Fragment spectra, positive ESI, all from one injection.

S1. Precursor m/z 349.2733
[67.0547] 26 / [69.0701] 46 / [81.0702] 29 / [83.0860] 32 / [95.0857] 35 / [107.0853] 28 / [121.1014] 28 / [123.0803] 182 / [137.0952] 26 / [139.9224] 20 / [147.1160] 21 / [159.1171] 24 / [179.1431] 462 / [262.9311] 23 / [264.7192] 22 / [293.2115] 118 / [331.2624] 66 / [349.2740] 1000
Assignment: Ion formula C22H37O3+; adduct and structure open. Confidence 0.99. Retention 5.8 min.
Peaks: 349.2740: precursor; 331.2624: C22H35O2+ loss of H2O; 293.2115: C18H29O3+ loss of C4H8; 179.1431: C12H19O+; 159.1171: C12H15+; 147.1160: C11H15+; 137.0952: C9H13O+; 123.0803: C8H11O+; 121.1014: C9H13+; 107.0853: C8H11+; 95.0857: C7H11+; 83.0860: C6H11+; 81.0702: C6H9+; 69.0701: C5H9+; 67.0547: C5H7+

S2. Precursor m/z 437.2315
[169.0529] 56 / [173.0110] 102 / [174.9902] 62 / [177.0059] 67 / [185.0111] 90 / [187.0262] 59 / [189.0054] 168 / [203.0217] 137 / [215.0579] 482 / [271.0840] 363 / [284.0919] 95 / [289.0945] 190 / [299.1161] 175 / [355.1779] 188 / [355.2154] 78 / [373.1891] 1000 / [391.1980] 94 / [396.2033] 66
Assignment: No confident match or formula. Retention 6.0 min.

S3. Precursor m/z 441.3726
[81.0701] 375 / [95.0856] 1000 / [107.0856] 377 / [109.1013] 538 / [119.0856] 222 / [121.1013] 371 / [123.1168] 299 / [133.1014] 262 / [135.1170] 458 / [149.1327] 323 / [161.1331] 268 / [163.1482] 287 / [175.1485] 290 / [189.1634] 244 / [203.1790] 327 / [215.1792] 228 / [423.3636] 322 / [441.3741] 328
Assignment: Ion formula C30H49O2+; adduct and structure open. Class: Prenol lipids. Confidence 1.00. Retention 6.0 min.
Peaks: 441.3741: precursor; 423.3636: C30H47O+ loss of H2O; 215.1792: C16H23+; 203.1790: C15H23+; 189.1634: C14H21+; 175.1485: C13H19+; 163.1482: C12H19+; 161.1331: C12H17+; 149.1327: C11H17+; 135.1170: C10H15+; 133.1014: C10H13+; 123.1168: C9H15+; 121.1013: C9H13+; 119.0856: C9H11+; 109.1013: C8H13+; 107.0856: C8H11+; 95.0856: C7H11+; 81.0701: C6H9+

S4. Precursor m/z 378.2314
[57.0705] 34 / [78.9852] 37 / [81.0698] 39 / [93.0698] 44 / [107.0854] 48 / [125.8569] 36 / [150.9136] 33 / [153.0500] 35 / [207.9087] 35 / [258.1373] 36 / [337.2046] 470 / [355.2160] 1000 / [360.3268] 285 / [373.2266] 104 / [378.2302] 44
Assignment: Not annotated. Retention 6.0 min.

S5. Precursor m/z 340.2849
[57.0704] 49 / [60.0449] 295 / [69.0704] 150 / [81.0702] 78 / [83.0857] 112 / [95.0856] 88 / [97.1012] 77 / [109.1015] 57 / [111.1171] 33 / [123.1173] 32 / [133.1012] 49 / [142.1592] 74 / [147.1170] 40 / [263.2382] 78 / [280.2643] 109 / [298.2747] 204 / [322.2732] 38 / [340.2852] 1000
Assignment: Likely formula C20H37NO3 ([M+H]+, ion C20H38NO3+). Confidence 0.80. Retention 6.0 min.
Peaks: 340.2852: precursor; 322.2732: C20H36NO2+ loss of H2O; 298.2747: C18H36NO2+ loss of C2H2O; 280.2643: C18H34NO+ loss of C2H4O2; 147.1170: C11H15+; 142.1592: C9H20N+; 133.1012: C10H13+; 123.1173: C9H15+; 111.1171: C8H15+; 109.1015: C8H13+; 97.1012: C7H13+; 95.0856: C7H11+; 83.0857: C6H11+; 81.0702: C6H9+; 69.0704: C5H9+; 60.0449: C2H6NO+; 57.0704: C4H9+

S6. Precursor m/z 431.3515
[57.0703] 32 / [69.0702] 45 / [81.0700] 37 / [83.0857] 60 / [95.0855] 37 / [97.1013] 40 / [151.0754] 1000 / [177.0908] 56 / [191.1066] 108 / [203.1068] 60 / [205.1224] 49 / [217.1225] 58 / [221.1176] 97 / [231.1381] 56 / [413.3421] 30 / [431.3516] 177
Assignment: Ion formula C28H47O3+; adduct and structure open. Class: Prenol lipids. Confidence 1.00. Retention 6.1 min.
Peaks: 431.3516: precursor; 231.1381: C15H19O2+; 221.1176: C13H17O3+; 217.1225: C14H17O2+; 205.1224: C13H17O2+; 203.1068: C13H15O2+; 191.1066: C12H15O2+; 177.0908: C11H13O2+; 151.0754: C9H11O2+; 97.1013: C7H13+; 83.0857: C6H11+; 69.0702: C5H9+

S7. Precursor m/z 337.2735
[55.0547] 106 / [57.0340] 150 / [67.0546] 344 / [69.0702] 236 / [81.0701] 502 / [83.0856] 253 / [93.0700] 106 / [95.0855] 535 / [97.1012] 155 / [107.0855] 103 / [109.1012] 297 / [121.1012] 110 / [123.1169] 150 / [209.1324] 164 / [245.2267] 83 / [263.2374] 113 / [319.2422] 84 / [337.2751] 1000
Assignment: Ion formula C21H37O3+; adduct and structure open. Possibly formed in the source. Confidence 1.00. Retention 6.1 min.
Peaks: 337.2751: precursor; 263.2374: C18H31O+ loss of C3H6O2; 245.2267: C18H29+ loss of C3H8O3; 123.1169: C9H15+; 121.1012: C9H13+; 109.1012: C8H13+; 107.0855: C8H11+; 97.1012: C7H13+; 95.0855: C7H11+; 93.0700: C7H9+; 83.0856: C6H11+; 81.0701: C6H9+; 69.0702: C5H9+; 67.0546: C5H7+; 57.0340: C3H5O+; 55.0547: C4H7+

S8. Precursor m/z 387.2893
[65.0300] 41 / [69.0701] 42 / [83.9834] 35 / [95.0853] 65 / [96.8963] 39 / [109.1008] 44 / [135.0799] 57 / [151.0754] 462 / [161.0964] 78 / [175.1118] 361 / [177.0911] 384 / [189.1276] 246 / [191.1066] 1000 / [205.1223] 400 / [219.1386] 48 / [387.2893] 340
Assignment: Ion formula probably C25H39O3+. Confidence 0.89. Retention 6.1 min.
Peaks: 387.2893: precursor; 219.1386: C14H19O2+; 205.1223: C13H17O2+; 191.1066: C12H15O2+; 189.1276: C13H17O+; 177.0911: C11H13O2+; 175.1118: C12H15O+; 161.0964: C11H13O+; 151.0754: C9H11O2+; 135.0799: C9H11O+; 109.1008: C8H13+; 95.0853: C7H11+; 69.0701: C5H9+

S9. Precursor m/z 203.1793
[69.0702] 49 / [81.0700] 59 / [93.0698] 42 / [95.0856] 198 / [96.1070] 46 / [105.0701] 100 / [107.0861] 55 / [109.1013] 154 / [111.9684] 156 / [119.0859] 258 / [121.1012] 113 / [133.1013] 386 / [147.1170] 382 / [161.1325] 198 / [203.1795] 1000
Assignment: Ion formula C15H23+; adduct and structure open. Confidence 1.00. Retention 6.4 min.
Peaks: 203.1795: precursor; 161.1325: C12H17+ loss of C3H6; 147.1170: C11H15+ loss of C4H8; 133.1013: C10H13+ loss of C5H10; 121.1012: C9H13+ loss of C6H10; 119.0859: C9H11+ loss of C6H12; 109.1013: C8H13+ loss of C7H10; 107.0861: C8H11+ loss of C7H12; 105.0701: C8H9+ loss of C7H14; 95.0856: C7H11+; 93.0698: C7H9+; 81.0700: C6H9+; 69.0702: C5H9+

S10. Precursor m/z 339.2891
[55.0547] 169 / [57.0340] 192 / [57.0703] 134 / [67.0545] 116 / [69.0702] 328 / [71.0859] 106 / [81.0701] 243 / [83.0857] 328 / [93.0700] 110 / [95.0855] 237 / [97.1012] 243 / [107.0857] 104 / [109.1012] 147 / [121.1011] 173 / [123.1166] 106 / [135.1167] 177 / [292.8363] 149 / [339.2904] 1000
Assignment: Likely formula C21H40O4 ([M+H-H2O]+, ion C21H39O3+). Class: Glycerolipids. Confidence 0.96. Retention 6.4 min.
Peaks: 339.2904: precursor; 135.1167: C10H15+; 123.1166: C9H15+; 121.1011: C9H13+; 109.1012: C8H13+; 107.0857: C8H11+; 97.1012: C7H13+; 95.0855: C7H11+; 93.0700: C7H9+; 83.0857: C6H11+; 81.0701: C6H9+; 71.0859: C5H11+; 69.0702: C5H9+; 67.0545: C5H7+; 57.0703: C4H9+; 57.0340: C3H5O+; 55.0547: C4H7+

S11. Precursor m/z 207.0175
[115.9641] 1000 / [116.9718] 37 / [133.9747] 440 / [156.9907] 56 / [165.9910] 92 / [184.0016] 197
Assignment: Unassigned. Retention 6.6 min.

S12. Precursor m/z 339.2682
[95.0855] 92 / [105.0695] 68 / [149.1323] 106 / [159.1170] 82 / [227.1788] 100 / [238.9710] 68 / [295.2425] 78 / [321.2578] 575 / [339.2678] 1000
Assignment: Ion formula probably C24H35O+. Confidence 0.88. Retention 6.7 min.
Peaks: 339.2678: precursor; 321.2578: C24H33+ loss of H2O; 295.2425: C22H31+ loss of C2H4O; 227.1788: C17H23+; 159.1170: C12H15+; 149.1323: C11H17+; 105.0695: C8H9+; 95.0855: C7H11+

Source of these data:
Organism: Homo sapiens
Acquired on: Q Exactive
This injection: treatment: Rox diet; clinical group: rheumatoid arthritis; time: day 0 of diet; material: feces
Title: Pilot Data - Human Rheumatoid arthritis
